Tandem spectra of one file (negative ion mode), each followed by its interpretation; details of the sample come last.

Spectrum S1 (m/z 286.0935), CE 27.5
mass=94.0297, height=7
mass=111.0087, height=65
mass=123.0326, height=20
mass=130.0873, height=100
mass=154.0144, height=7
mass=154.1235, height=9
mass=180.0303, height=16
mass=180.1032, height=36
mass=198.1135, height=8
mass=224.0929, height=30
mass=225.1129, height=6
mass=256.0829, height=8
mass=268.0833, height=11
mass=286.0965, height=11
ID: Likely formula C12H17NO7 ([M-H]-, ion C12H16NO7-). Estimated probability 0.99.
Assigned peaks: m/z 286.0965 precursor; m/z 268.0833 C12H14NO6- (H2O lost); m/z 256.0829 C11H14NO6- (CH2O lost); m/z 224.0929 C11H14NO4- (CH2O3 lost); m/z 198.1135 C10H16NO3- (C2O4 lost); m/z 180.1032 C10H14NO2-; m/z 180.0303 C8H6NO4-; m/z 154.1235 C9H16NO-; m/z 154.0144 C6H4NO4-; m/z 130.0873 C6H12NO2-; m/z 123.0326 C6H5NO2-•; m/z 111.0087 C5H3O3-; m/z 94.0297 C5H4NO-

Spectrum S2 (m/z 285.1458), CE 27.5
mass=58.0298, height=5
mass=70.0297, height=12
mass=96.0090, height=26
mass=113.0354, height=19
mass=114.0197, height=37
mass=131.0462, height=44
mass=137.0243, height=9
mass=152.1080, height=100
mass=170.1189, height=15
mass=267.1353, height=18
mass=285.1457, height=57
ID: Likely formula C13H22N2O5 ([M-H]-, ion C13H21N2O5-). Estimated probability 0.99.
Assigned peaks: m/z 285.1457 precursor; m/z 267.1353 C13H19N2O4- (H2O lost); m/z 170.1189 C9H16NO2-; m/z 152.1080 C9H14NO-; m/z 137.0243 C7H5O3-; m/z 131.0462 C4H7N2O3-; m/z 114.0197 C4H4NO3-; m/z 113.0354 C4H5N2O2-; m/z 96.0090 C4H2NO2-; m/z 70.0297 C3H4NO-; m/z 58.0298 C2H4NO-

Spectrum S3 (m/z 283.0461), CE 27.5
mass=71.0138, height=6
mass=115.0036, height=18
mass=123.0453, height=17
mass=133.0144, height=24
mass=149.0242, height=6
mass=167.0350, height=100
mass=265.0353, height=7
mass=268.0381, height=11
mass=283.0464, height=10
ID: Likely formula C12H12O8 ([M-H]-, ion C12H11O8-). Estimated probability 0.95.
Assigned peaks: m/z 283.0464 precursor; m/z 265.0353 C12H9O7- (H2O lost); m/z 167.0350 C8H7O4-; m/z 149.0242 C8H5O3-; m/z 133.0144 C4H5O5-; m/z 123.0453 C7H7O2-; m/z 115.0036 C4H3O4-; m/z 71.0138 C3H3O2-
Chance of each structure for C12H12O8 [M-H]-: COc1cc(C(=O)OC(CC(=O)O)C(=O)O)ccc1O (in silico) 21%; none of these 79%

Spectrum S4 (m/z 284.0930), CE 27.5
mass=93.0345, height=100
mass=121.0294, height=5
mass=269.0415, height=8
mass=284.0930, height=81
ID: The ion is C16H14NO4-. Estimated probability 0.97.
Assigned peaks: m/z 284.0930 precursor; m/z 121.0294 C7H5O2-; m/z 93.0345 C6H5O-

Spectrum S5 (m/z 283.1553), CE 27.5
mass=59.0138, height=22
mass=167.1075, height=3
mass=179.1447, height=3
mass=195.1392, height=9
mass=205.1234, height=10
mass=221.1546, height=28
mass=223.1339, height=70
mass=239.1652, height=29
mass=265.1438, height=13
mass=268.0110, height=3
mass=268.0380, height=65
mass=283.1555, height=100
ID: The ion is C15H23O5-. Estimated probability 1.00.
Assigned peaks: m/z 283.1555 precursor; m/z 265.1438 C15H21O4- (H2O lost); m/z 239.1652 C14H23O3- (CO2 lost); m/z 223.1339 C13H19O3- (C2H4O2 lost); m/z 221.1546 C14H21O2- (CH2O3 lost); m/z 205.1234 C13H17O2- (C2H6O3 lost); m/z 195.1392 C12H19O2- (C3H4O3 lost); m/z 179.1447 C12H19O-; m/z 167.1075 C10H15O2-; m/z 59.0138 C2H3O2-

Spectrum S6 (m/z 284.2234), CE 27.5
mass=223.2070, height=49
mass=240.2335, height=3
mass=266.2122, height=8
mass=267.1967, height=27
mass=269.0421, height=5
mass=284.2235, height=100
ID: Likely formula C16H31NO3 ([M-H]-, ion C16H30NO3-). Class: Fatty Acyls. Estimated probability 0.99.
Assigned peaks: m/z 284.2235 precursor; m/z 267.1967 C16H27O3- (NH3 lost); m/z 266.2122 C16H28NO2- (H2O lost); m/z 240.2335 C15H30NO- (CO2 lost); m/z 223.2070 C15H27O- (CH3NO2 lost)
Chance of each structure for C16H31NO3 [M-H]-: 16-amino-16-oxohexadecanoic acid, NC(=O)CCCCCCCCCCCCCCC(=O)O (in silico) 16%; none of these 84%

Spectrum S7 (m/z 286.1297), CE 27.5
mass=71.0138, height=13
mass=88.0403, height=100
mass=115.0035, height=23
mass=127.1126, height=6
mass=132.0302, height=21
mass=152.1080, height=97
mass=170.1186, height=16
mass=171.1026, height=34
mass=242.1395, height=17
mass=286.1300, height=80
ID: Likely formula C13H21NO6 ([M-H]-, ion C13H20NO6-). Estimated probability 1.00.
Assigned peaks: m/z 286.1300 precursor; m/z 242.1395 C12H20NO4- (CO2 lost); m/z 171.1026 C9H15O3-; m/z 170.1186 C9H16NO2-; m/z 152.1080 C9H14NO-; m/z 132.0302 C4H6NO4-; m/z 127.1126 C8H15O-; m/z 115.0035 C4H3O4-; m/z 88.0403 C3H6NO2-; m/z 71.0138 C3H3O2-

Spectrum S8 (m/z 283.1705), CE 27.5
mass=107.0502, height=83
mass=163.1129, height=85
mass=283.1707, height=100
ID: Likely formula C19H24O2 ([M-H]-, ion C19H23O2-). Estimated probability 1.00.
Assigned peaks: m/z 283.1707 precursor; m/z 163.1129 C11H15O-; m/z 107.0502 C7H7O-
Chance of each structure for C19H24O2 [M-H]-: Cc1ccc(O)c(Cc2cc(C)cc(C(C)(C)C)c2O)c1 39%; 3-butyl-2-[(2-hydroxy-5-methylphenyl)methyl]-4-methylphenol, CCCCc1c(C)ccc(O)c1Cc1cc(C)ccc1O 3%; none of these 58%

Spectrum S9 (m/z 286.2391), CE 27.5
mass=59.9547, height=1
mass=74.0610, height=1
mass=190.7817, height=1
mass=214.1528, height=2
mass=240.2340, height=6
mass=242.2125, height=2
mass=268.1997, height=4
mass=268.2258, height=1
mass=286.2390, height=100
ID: The ion is C16H32NO3-. Estimated probability 0.97.
Assigned peaks: m/z 286.2390 precursor; m/z 242.2125 C14H28NO2- (C2H4O lost); m/z 240.2340 C15H30NO- (CH2O2 lost); m/z 74.0610 C3H8NO-

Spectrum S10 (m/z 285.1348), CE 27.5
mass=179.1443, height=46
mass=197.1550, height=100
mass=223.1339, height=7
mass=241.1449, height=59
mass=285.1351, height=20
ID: Likely formula C14H22O6 ([M-H]-, ion C14H21O6-). Estimated probability 0.99.
Assigned peaks: m/z 285.1351 precursor; m/z 241.1449 C13H21O4- (CO2 lost); m/z 223.1339 C13H19O3- (CH2O3 lost); m/z 197.1550 C12H21O2- (C2O4 lost); m/z 179.1443 C12H19O-

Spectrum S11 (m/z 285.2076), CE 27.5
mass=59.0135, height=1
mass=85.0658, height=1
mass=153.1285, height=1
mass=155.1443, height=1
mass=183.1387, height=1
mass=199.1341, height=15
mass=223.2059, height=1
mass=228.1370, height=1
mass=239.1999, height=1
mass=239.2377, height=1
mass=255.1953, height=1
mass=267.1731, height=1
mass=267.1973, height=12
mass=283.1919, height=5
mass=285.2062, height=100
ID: The ion is C16H29O4-. Estimated probability 1.00.
Assigned peaks: m/z 285.2062 precursor; m/z 267.1973 C16H27O3- (H2O lost); m/z 223.2059 C15H27O- (CH2O3 lost); m/z 199.1341 C11H19O3- (C5H10O lost); m/z 183.1387 C11H19O2-; m/z 155.1443 C10H19O-; m/z 153.1285 C10H17O-; m/z 85.0658 C5H9O-; m/z 59.0135 C2H3O2-

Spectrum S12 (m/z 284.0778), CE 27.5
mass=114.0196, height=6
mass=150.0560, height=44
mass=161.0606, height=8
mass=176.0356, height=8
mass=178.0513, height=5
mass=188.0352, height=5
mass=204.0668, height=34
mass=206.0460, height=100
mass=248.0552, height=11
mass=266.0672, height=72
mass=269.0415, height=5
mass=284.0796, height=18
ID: Likely formula C12H15NO7 ([M-H]-, ion C12H14NO7-). Estimated probability 1.00.
Assigned peaks: m/z 284.0796 precursor; m/z 266.0672 C12H12NO6- (H2O lost); m/z 206.0460 C10H8NO4- (C2H6O3 lost); m/z 204.0668 C11H10NO3- (CH4O4 lost); m/z 188.0352 C10H6NO3- (C2H8O4 lost); m/z 178.0513 C9H8NO3-; m/z 176.0356 C9H6NO3-; m/z 161.0606 C10H9O2-; m/z 150.0560 C8H8NO2-; m/z 114.0196 C4H4NO3-
Chance of each structure for C12H15NO7 [M-H]-: O=C(O)CC(O)C(=O)NCC(O)c1ccc(O)c(O)c1 (in silico) 19%; none of these 81%

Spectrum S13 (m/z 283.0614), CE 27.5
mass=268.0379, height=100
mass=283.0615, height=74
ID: Likely formula C16H12O5 ([M-H]-, ion C16H11O5-). Estimated probability 0.97.
Assigned peaks: m/z 283.0615 precursor; m/z 268.0379 C15H8O5-•
Chance of each structure for C16H12O5 [M-H]-: Genkwanin, COc1cc(O)c2c(=O)cc(-c3ccc(O)cc3)oc2c1 16%; Acacetin, COc1ccc(-c2cc(=O)c3c(O)cc(O)cc3o2)cc1 11%; biochanin A, COc1ccc(-c2coc3cc(O)cc(O)c3c2=O)cc1 9%; Prunetin, COc1cc(O)c2c(=O)c(-c3ccc(O)cc3)coc2c1 8%; none of these 56%

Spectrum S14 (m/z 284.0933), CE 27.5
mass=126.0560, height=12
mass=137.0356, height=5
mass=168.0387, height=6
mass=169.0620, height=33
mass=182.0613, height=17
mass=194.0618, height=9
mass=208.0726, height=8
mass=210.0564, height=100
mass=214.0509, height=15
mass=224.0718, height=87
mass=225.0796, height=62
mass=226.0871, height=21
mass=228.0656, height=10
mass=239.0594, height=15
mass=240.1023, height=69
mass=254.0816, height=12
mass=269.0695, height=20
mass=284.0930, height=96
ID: The ion is C16H14NO4-. Estimated probability 0.99.
Assigned peaks: m/z 284.0930 precursor; m/z 269.0695 C15H11NO4-•; m/z 254.0816 C15H12NO3- (CH2O lost); m/z 240.1023 C15H14NO2- (CO2 lost); m/z 239.0594 C14H9NO3-•; m/z 226.0871 C14H12NO2- (C2H2O2 lost); m/z 225.0796 C14H11NO2-•; m/z 224.0718 C14H10NO2- (C2H4O2 lost); m/z 214.0509 C12H8NO3- (C4H6O lost); m/z 210.0564 C13H8NO2- (C3H6O2 lost); m/z 194.0618 C13H8NO- (C3H6O3 lost); m/z 182.0613 C12H8NO-; m/z 126.0560 C6H8NO2-

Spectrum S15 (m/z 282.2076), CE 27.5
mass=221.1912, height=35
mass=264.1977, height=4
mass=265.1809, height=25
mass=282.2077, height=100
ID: The ion is C16H28NO3-. Estimated probability 0.98.
Assigned peaks: m/z 282.2077 precursor; m/z 265.1809 C16H25O3- (NH3 lost); m/z 264.1977 C16H26NO2- (H2O lost); m/z 221.1912 C15H25O- (CH3NO2 lost)

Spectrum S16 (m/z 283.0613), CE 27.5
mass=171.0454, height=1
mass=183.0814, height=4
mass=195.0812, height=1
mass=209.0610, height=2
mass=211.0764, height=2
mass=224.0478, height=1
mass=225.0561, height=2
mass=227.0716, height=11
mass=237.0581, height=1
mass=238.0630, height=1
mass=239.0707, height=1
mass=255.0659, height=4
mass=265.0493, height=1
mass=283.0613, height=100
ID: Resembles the [M-H]- spectrum of 3,3'-Dihydroxyflavone (O=c1c(O)c(-c2cccc(O)c2)oc2ccccc12, m/z 253.0506); the precursor differs by +CH2O. So [M-H]- of C16H12O5. The scaffold is a hypothesis. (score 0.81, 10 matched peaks).
Assigned peaks: m/z 283.0613 precursor; m/z 255.0659 C15H11O4- (CO lost); m/z 239.0707 C15H11O3- (CO2 lost); m/z 227.0716 C14H11O3- (C2O2 lost); m/z 225.0561 C14H9O3- (C2H2O2 lost); m/z 211.0764 C14H11O2- (C2O3 lost); m/z 209.0610 C14H9O2- (C2H2O3 lost); m/z 195.0812 C14H11O- (C2O4 lost)

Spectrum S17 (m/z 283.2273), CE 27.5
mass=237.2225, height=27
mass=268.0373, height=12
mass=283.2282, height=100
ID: The ion is C17H31O3-. Estimated probability 0.98.
Assigned peaks: m/z 283.2282 precursor; m/z 237.2225 C16H29O- (CH2O2 lost)

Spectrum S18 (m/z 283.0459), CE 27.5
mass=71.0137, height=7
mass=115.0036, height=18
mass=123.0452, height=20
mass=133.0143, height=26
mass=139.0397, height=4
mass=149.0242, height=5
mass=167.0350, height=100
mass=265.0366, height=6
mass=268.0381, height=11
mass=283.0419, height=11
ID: Likely formula C12H12O8 ([M-H]-, ion C12H11O8-). Estimated probability 0.95.
Assigned peaks: m/z 265.0366 C12H9O7- (H2O lost); m/z 167.0350 C8H7O4-; m/z 149.0242 C8H5O3-; m/z 139.0397 C7H7O3-; m/z 133.0143 C4H5O5-; m/z 123.0452 C7H7O2-; m/z 115.0036 C4H3O4-; m/z 71.0137 C3H3O2-
Chance of each structure for C12H12O8 [M-H]-: COc1cc(C(=O)OC(CC(=O)O)C(=O)O)ccc1O (in silico) 21%; none of these 79%

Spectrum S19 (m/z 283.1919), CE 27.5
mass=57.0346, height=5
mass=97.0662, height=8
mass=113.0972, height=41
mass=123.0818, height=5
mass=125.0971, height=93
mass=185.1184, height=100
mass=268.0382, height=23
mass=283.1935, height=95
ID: Likely formula C16H28O4 ([M-H]-, ion C16H27O4-). Estimated probability 0.95.
Assigned peaks: m/z 283.1935 precursor; m/z 185.1184 C10H17O3- (C6H10O lost); m/z 125.0971 C8H13O-; m/z 123.0818 C8H11O-; m/z 113.0972 C7H13O-; m/z 97.0662 C6H9O-; m/z 57.0346 C3H5O-
Chance of each structure for C16H28O4 [M-H]-: CCCCCC(=O)CC(=O)CCCCCCCC(=O)O (in silico) 20%; none of these 80%

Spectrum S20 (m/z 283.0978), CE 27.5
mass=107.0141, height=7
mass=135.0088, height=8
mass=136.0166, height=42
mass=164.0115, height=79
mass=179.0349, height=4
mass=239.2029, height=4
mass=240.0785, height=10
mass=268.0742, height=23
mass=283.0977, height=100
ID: The ion is C17H15O4-. Estimated probability 1.00.
Assigned peaks: m/z 283.0977 precursor; m/z 268.0742 C16H12O4-•; m/z 240.0785 C15H12O3-•; m/z 179.0349 C9H7O4-; m/z 136.0166 C7H4O3-•

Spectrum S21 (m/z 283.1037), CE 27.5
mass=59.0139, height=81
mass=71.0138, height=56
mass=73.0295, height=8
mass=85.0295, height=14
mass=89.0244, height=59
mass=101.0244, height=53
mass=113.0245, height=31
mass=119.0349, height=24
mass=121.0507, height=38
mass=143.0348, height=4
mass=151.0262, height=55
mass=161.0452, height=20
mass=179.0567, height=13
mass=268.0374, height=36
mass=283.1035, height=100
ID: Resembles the [M-H]- spectrum of Trehalose (OCC1OC(OC2OC(CO)C(O)C(O)C2O)C(O)C(O)C1O, m/z 341.1089); the precursor differs by -C2H2O2. That gives C10H20O9 ([M-H]-). Treat the relationship as a lead only. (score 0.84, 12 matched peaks).
Assigned peaks: m/z 283.1035 precursor; m/z 179.0567 C6H11O6-; m/z 161.0452 C6H9O5-; m/z 143.0348 C6H7O4-; m/z 121.0507 C4H9O4-; m/z 119.0349 C4H7O4-; m/z 113.0245 C5H5O3-; m/z 101.0244 C4H5O3-; m/z 89.0244 C3H5O3-; m/z 85.0295 C4H5O2-; m/z 73.0295 C3H5O2-; m/z 71.0138 C3H3O2-; m/z 59.0139 C2H3O2-

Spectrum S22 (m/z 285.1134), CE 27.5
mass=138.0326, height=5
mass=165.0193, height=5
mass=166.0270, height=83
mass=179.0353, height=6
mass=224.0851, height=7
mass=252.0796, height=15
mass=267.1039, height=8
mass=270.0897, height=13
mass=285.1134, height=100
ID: The ion is C17H17O4-. Estimated probability 1.00.
Assigned peaks: m/z 285.1134 precursor; m/z 270.0897 C16H14O4-•; m/z 267.1039 C17H15O3- (H2O lost); m/z 252.0796 C16H12O3-•; m/z 179.0353 C9H7O4-; m/z 166.0270 C8H6O4-•; m/z 165.0193 C8H5O4-

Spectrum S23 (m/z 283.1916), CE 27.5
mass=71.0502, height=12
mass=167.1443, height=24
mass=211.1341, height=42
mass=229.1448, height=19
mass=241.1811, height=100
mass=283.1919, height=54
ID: Likely formula C16H28O4 ([M-H]-, ion C16H27O4-). Estimated probability 0.73.
Assigned peaks: m/z 283.1919 precursor; m/z 241.1811 C14H25O3- (C2H2O lost); m/z 229.1448 C12H21O4- (C4H6 lost); m/z 211.1341 C12H19O3- (C4H8O lost); m/z 167.1443 C11H19O-; m/z 71.0502 C4H7O-

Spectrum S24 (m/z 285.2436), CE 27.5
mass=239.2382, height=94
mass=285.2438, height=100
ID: The ion is C17H33O3-. Estimated probability 1.00.
Assigned peaks: m/z 285.2438 precursor; m/z 239.2382 C16H31O- (CH2O2 lost)

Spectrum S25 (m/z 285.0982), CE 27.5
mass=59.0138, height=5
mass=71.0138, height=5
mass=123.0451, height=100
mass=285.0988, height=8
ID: Likely formula C13H18O7 ([M-H]-, ion C13H17O7-). Estimated probability 0.99.
Assigned peaks: m/z 285.0988 precursor; m/z 123.0451 C7H7O2-; m/z 71.0138 C3H3O2-; m/z 59.0138 C2H3O2-
Chance of each structure for C13H18O7 [M-H]-: OCC1OC(OCc2cccc(O)c2)C(O)C(O)C1O 4%; Gastrodin, OCc1ccc(OC2OC(CO)C(O)C(O)C2O)cc1 4%; OCc1cccc(OC2C(O)OC(CO)C(O)C2O)c1 3%; none of these 89%

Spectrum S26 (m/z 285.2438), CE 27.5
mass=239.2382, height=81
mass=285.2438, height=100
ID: The ion is C17H33O3-. Estimated probability 1.00.
Assigned peaks: m/z 285.2438 precursor; m/z 239.2382 C16H31O- (CH2O2 lost)

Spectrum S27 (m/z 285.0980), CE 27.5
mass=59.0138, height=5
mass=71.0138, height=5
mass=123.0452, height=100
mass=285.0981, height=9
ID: Likely formula C13H18O7 ([M-H]-, ion C13H17O7-). Estimated probability 0.99.
Assigned peaks: m/z 285.0981 precursor; m/z 123.0452 C7H7O2-; m/z 71.0138 C3H3O2-; m/z 59.0138 C2H3O2-
Chance of each structure for C13H18O7 [M-H]-: OCC1OC(OCc2cccc(O)c2)C(O)C(O)C1O 4%; Gastrodin, OCc1ccc(OC2OC(CO)C(O)C(O)C2O)cc1 4%; OCc1cccc(OC2C(O)OC(CO)C(O)C2O)c1 3%; none of these 89%

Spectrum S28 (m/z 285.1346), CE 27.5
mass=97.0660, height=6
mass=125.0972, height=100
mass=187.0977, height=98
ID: Likely formula C14H22O6 ([M-H]-, ion C14H21O6-). Estimated probability 0.94.
Assigned peaks: m/z 187.0977 C9H15O4- (C5H6O2 lost); m/z 125.0972 C8H13O-; m/z 97.0660 C6H9O-
Chance of each structure for C14H22O6 [M-H]-: 9-oxo-9-(2-prop-2-enoyloxyethoxy)nonanoic acid, C=CC(=O)OCCOC(=O)CCCCCCCC(=O)O 32%; none of these 68%

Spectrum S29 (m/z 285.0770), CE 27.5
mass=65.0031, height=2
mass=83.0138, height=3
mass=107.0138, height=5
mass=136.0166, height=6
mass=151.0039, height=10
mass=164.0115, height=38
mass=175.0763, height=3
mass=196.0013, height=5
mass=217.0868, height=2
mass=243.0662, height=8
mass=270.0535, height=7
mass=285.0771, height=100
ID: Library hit: isosakuranetin; C16H14O5; [M-H]-; COc1ccc(C2CC(=O)c3c(O)cc(O)cc3O2)cc1.
Assigned peaks: m/z 285.0771 precursor; m/z 270.0535 C15H10O5-•; m/z 243.0662 C14H11O4- (C2H2O lost); m/z 136.0166 C7H4O3-•; m/z 83.0138 C4H3O2-; m/z 65.0031 C4HO-

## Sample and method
Study organism: Coptis chinensis
Mass spectrometer: Q Exactive
Title: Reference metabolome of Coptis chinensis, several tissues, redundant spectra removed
